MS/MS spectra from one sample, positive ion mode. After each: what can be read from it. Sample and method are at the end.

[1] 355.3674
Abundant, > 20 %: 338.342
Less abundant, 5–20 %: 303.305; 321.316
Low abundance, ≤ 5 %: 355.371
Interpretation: Composition C22H47N2O+; not identified further. Confidence 0.97. RT 4.5 min.
Annotated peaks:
  338.342 C22H44NO+ (loss of NH3)
  355.371 precursor

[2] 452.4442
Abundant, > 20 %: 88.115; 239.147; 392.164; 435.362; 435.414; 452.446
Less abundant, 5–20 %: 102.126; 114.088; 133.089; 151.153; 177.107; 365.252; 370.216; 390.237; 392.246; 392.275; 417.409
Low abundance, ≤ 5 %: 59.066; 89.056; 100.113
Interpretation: Unassigned. RT 4.5 min.

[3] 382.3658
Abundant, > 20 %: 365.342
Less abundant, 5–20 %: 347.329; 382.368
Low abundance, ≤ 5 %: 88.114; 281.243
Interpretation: Ion C24H48NO2+, likely [M+NH4]+ of C24H44O2; structure open. Confidence 0.80. RT 4.6 min.
Annotated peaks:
  347.329 C24H43O+ (loss of H2O + NH3)
  365.342 C24H45O2+ (loss of NH3)
  382.368 precursor

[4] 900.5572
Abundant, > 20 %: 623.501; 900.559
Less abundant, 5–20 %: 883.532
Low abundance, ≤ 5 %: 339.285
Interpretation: Ion C47H83NO13P+, likely [M+NH4]+ of C47H79O13P; structure open. Confidence 0.97. RT 4.8 min.
Annotated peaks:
  883.532 C47H80O13P+ (loss of NH3)
  900.559 precursor

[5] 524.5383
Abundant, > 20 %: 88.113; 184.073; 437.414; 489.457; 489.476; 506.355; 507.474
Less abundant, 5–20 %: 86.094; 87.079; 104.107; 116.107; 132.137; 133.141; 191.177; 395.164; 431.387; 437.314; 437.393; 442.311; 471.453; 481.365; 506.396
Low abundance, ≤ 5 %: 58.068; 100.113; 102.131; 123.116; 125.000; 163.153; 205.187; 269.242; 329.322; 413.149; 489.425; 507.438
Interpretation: Unassigned. RT 4.9 min.

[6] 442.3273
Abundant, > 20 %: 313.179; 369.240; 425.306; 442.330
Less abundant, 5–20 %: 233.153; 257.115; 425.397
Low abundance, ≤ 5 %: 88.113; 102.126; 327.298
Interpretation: Composition C28H44NO3+; not identified further. Confidence 0.98. RT 5.1 min.
Annotated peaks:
  88.113 C5H14N+
  233.153 C15H21O2+
  313.179 C20H25O3+
  369.240 C24H33O3+ (loss of C4H11N)
  425.306 C28H41O3+ (loss of NH3)
  442.330 precursor

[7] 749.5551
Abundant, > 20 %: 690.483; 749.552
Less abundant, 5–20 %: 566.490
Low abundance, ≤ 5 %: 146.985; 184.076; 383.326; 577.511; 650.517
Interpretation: Ion C41H79N2NaO6P+, likely [M+Na]+ of C41H79N2O6P; structure open. Likely class: Sphingolipids. Confidence 0.98. RT 5.6 min.
Annotated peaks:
  184.076 C12H10NO+
  690.483 C38H70NNaO6P+ (loss of C3H9N)
  749.552 precursor

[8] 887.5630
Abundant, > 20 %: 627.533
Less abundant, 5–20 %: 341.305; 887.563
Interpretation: Ion C47H84O13P+, likely [M+H]+ of C47H83O13P; structure open. Likely class: Glycerophospholipids. Confidence 1.00. RT 5.7 min.
Annotated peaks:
  341.305 C21H41O3+
  627.533 C41H71O4+
  887.563 precursor

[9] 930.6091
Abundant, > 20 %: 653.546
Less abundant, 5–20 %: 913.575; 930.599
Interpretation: Ion C49H89NO13P+, likely [M+NH4]+ of C49H85O13P; structure open. Likely class: Glycerophospholipids. Confidence 1.00. RT 5.8 min.
Annotated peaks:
  913.575 C49H86O13P+ (loss of NH3)
  930.599 precursor

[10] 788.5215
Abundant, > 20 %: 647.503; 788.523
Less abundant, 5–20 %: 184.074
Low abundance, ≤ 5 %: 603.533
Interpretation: Composition C45H75NO8P+; not identified further. Likely class: Glycerophospholipids. Confidence 0.90. RT 5.9 min.
Annotated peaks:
  184.074 C5H15NO4P+
  647.503 C43H67O4+
  788.523 precursor

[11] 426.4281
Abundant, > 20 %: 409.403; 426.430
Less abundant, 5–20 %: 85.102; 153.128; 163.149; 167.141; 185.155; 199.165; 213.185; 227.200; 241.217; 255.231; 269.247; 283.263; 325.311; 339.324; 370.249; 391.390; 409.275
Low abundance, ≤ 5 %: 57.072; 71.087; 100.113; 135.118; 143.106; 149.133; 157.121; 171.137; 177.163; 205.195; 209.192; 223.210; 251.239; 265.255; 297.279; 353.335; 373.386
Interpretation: Best ion formula, uncertain: C27H56NO2+. Confidence 0.80. RT 6.0 min.
Annotated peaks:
  71.087 C5H11+
  100.113 C6H14N+
  153.128 C10H17O+
  163.149 C12H19+
  177.163 C13H21+
  213.185 C13H25O2+
  227.200 C14H27O2+
  241.217 C15H29O2+
  255.231 C16H31O2+
  269.247 C17H33O2+
  283.263 C18H35O2+
  297.279 C19H37O2+
  325.311 C21H41O2+
  339.324 C22H43O2+ (loss of C5H13N)
  409.403 C27H53O2+ (loss of NH3)
  426.430 precursor

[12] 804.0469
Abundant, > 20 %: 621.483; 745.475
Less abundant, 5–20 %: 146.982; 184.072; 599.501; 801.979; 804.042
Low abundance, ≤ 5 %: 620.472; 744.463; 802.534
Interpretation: No confident match or formula. RT 6.0 min.

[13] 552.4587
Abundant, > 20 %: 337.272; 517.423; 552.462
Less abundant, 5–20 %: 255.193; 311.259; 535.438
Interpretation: DG 12:1_18:2, C33H58O5, [M+NH4]+; diacylglycerol by its class-specific fragments. Double-bond positions are not determined. RT 6.0 min.
Annotated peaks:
  311.259 C19H35O3+
  337.272 C21H37O3+
  517.423 C33H57O4+ (loss of H2O + NH3)
  535.438 C33H59O5+ (loss of NH3)
  552.462 precursor

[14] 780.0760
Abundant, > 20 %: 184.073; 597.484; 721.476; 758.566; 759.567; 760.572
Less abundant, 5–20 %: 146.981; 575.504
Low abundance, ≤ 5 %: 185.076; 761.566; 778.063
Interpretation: No confident match or formula. RT 6.3 min.

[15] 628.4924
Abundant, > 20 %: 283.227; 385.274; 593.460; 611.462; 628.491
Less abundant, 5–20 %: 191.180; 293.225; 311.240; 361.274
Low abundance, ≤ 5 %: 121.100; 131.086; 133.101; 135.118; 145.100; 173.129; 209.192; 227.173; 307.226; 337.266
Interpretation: [M+NH4]+ of DG 14:1_22:6, C39H62O5 (rule-based lipid annotation). RT 6.5 min.
Annotated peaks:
  121.100 C9H13+
  133.101 C10H13+
  135.118 C10H15+
  191.180 C14H23+
  283.227 C17H31O3+
  293.225 C22H29+
  307.226 C19H31O3+
  361.274 C23H37O3+
  385.274 C25H37O3+
  593.460 C39H61O4+ (loss of H2O + NH3)
  628.491 precursor

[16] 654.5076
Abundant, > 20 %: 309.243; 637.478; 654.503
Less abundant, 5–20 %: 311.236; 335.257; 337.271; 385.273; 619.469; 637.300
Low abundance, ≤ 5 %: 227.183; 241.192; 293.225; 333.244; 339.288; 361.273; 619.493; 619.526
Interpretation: DG 16:2_22:6, C41H64O5, [M+NH4]+; diacylglycerol by its class-specific fragments. RT 6.6 min.
Annotated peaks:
  293.225 C22H29+
  309.243 C19H33O3+
  311.236 C22H31O+
  335.257 C21H35O3+
  339.288 C21H39O3+
  385.273 C25H37O3+
  619.469 C41H63O4+ (loss of H2O + NH3)
  637.478 C41H65O5+ (loss of NH3)
  654.503 precursor

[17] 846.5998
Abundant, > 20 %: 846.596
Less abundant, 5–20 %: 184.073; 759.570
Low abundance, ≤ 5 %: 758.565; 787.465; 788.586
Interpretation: The ion is best explained as C49H85NO8P+. RT 6.6 min.
Annotated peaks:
  184.073 C5H15NO4P+
  759.570 C46H80O6P+ (loss of C3H5NO2)
  846.596 precursor

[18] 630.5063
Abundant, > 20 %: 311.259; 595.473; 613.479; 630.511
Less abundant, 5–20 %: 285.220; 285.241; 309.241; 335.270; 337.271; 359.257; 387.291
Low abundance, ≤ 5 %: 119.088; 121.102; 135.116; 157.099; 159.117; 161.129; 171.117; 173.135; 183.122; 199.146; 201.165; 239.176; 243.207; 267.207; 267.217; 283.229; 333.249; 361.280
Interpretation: Fragments are those of a diacylglycerol. Mass fits DG 16:1_20:5, C39H64O5, as [M+NH4]+. RT 6.7 min.
Annotated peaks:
  135.116 C10H15+
  159.117 C12H15+
  201.165 C15H21+
  285.220 C20H29O+
  285.241 C17H33O3+
  309.241 C19H33O3+
  311.259 C19H35O3+
  359.257 C23H35O3+
  387.291 C25H39O3+
  595.473 C39H63O4+ (loss of H2O + NH3)
  613.479 C39H65O5+ (loss of NH3)
  630.511 precursor

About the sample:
Organism or sample type: Mus musculus
Enos background: +/+
Health: diabetic
Material: plasma
Genotype: db/db
Title: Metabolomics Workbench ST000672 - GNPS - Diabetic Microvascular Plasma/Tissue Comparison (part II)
